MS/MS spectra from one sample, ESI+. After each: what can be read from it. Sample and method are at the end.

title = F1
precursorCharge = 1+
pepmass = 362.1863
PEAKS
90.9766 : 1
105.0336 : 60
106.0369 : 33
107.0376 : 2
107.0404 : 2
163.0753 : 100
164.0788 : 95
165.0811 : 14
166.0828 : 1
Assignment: No confident match or formula. Eluted at 332 s.

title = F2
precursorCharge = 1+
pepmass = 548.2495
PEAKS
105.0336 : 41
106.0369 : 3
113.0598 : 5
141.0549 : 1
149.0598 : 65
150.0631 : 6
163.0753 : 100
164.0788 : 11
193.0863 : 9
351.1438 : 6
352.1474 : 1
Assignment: C28H38NO10+; most likely C28H34O10 as [M+NH4]+. No structure assigned. Class: Benzene and substituted derivatives. Estimated probability 0.97. Eluted at 333 s.
Peak formulas, by exact mass: 351.1438 C18H23O7+; 193.0863 C11H13O3+; 163.0753 C10H11O2+; 149.0598 C9H9O2+; 113.0598 C6H9O2+; 105.0336 C7H5O+

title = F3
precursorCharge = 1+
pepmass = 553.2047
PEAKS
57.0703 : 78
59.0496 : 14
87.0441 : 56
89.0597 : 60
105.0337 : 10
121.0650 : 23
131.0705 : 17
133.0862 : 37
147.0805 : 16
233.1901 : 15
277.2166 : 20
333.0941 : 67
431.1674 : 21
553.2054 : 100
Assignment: C28H34NaO10+; most likely C28H34O10 as [M+Na]+. No structure assigned. Class: Benzene and substituted derivatives. Another ion of the same compound would help confirm this. Estimated probability 0.90. Eluted at 333 s.
Peak formulas, by exact mass: 553.2054 C28H34NaO10+ (precursor); 431.1674 C21H28NaO8+; 333.0941 C15H18NaO7+; 277.2166 C18H29O2+; 233.1901 C16H25O+; 147.0805 C10H11O+; 133.0862 C6H13O3+; 131.0705 C6H11O3+; 121.0650 C8H9O+; 105.0337 C7H5O+; 89.0597 C4H9O2+; 87.0441 C4H7O2+; 59.0496 C3H7O+; 57.0703 C4H9+

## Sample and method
Source: Homo sapiens
MS platform: Q Exactive
Study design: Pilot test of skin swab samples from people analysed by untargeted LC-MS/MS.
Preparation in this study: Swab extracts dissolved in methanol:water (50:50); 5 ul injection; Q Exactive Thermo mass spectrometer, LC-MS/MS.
Sample: method: Q Exactive, LC-MS/MS; extract: methanol:water (50:50); material: skin swab
Project: CMI Loreal pilot swab samples test
MassIVE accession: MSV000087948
